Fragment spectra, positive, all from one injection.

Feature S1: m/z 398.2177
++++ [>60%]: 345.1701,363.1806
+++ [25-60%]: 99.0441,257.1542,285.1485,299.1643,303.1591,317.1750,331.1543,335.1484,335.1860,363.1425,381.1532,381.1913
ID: Main product ions: 363.1806 C20H27O6+, 345.1701 C20H25O5+, 317.1750 C19H25O4+. C20H32NO7+; most likely C20H28O7 as [M+NH4]+. No structure assigned. (p = 0.98). Retention time: 424 s.

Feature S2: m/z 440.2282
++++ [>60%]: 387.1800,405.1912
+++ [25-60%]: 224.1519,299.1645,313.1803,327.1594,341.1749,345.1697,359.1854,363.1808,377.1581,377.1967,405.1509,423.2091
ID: Fragments: 405.1912 C22H29O7+, 387.1800 C22H27O6+, 359.1854 C21H27O5+. C22H34NO8+; most likely C22H30O8 as [M+NH4]+. No structure assigned. (p = 0.96). Retention time: 416 s.

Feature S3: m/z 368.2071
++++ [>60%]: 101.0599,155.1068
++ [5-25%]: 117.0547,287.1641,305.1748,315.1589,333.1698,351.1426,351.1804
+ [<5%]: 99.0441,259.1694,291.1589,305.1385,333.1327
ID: C19H30NO6+; most likely C19H26O6 as [M+NH4]+. No structure assigned. (p = 0.91). Retention time: 420 s.

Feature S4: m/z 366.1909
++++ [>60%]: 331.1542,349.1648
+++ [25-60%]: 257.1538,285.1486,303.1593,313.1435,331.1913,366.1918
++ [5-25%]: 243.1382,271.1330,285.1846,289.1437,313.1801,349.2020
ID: Assigned ions: 349.1648 C19H25O6+, 331.1542 C19H23O5+. C19H28NO6+; most likely C19H24O6 as [M+NH4]+. No structure assigned. (p = 0.98). Retention time: 414 s.

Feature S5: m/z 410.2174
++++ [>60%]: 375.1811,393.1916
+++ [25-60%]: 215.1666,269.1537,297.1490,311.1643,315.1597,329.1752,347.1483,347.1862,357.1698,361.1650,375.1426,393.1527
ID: Main product ions: 393.1916 C21H29O7+, 375.1811 C21H27O6+, 357.1698 C21H25O5+, 347.1862 C20H27O5+, 329.1752 C20H25O4+, 315.1597 C19H23O4+. The ion is C21H32NO7+. (p = 1.00). Retention time: 417 s.

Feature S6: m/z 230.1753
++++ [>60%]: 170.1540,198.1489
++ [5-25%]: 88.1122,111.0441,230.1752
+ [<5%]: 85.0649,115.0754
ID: Peaks explained: 198.1489 C11H20NO2+, 170.1540 C10H20NO+. C12H24NO3+; most likely C12H23NO3 as [M+H]+. No structure assigned. (p = 1.00). Retention time: 420 s.

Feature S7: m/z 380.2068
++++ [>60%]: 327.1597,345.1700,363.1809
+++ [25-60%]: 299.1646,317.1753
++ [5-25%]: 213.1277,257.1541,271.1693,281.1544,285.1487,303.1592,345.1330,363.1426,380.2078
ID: Main product ions: 363.1809 C20H27O6+, 345.1700 C20H25O5+, 327.1597 C20H23O4+, 317.1753 C19H25O4+, 299.1646 C19H23O3+, 271.1693 C18H23O2+. C20H30NO6+; most likely C20H26O6 as [M+NH4]+. No structure assigned. (p = 0.98). Retention time: 424 s.

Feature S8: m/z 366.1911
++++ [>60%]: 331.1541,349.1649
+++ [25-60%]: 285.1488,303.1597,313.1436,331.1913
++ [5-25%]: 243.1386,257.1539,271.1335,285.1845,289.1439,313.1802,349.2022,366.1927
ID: Fragment formulas: 349.1649 C19H25O6+, 331.1541 C19H23O5+, 313.1436 C19H21O4+, 303.1597 C18H23O4+, 285.1488 C18H21O3+, 257.1539 C17H21O2+. C19H28NO6+; most likely C19H24O6 as [M+NH4]+. No structure assigned. (p = 0.98). Retention time: 421 s.

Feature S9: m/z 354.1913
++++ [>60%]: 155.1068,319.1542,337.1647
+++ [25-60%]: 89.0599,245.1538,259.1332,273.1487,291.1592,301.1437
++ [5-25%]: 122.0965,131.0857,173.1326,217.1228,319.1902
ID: Fragments: 337.1647 C18H25O6+, 319.1542 C18H23O5+, 291.1592 C17H23O4+, 155.1068 C9H15O2+. C18H28NO6+; most likely C18H24O6 as [M+NH4]+. No structure assigned. (p = 0.99). Retention time: 423 s.

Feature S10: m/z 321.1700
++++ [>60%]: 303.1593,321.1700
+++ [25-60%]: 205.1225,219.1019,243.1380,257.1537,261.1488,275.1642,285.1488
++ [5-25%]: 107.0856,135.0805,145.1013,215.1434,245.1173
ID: Fragment formulas: 303.1593 C18H23O4+, 285.1488 C18H21O3+, 243.1380 C16H19O2+. The ion is C18H25O5+. (p = 1.00). Retention time: 416 s.

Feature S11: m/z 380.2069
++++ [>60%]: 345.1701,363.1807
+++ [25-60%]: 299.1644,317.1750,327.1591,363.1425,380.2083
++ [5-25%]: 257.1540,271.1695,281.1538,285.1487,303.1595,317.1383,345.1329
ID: Assigned ions: 363.1807 C20H27O6+, 345.1701 C20H25O5+, 317.1750 C19H25O4+, 299.1644 C19H23O3+. C20H30NO6+; most likely C20H26O6 as [M+NH4]+. No structure assigned. (p = 0.98). Retention time: 419 s.

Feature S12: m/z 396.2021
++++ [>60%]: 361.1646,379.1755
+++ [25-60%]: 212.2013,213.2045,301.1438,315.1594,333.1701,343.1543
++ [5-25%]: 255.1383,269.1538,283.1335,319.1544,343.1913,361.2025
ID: Fragment formulas: 379.1755 C20H27O7+, 361.1646 C20H25O6+. The ion is C20H30NO7+. (p = 0.99). Retention time: 415 s.

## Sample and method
Source given for the study: Ocean Environmental Samples
MS platform: Q Exactive
Method: Q Exactive
Project: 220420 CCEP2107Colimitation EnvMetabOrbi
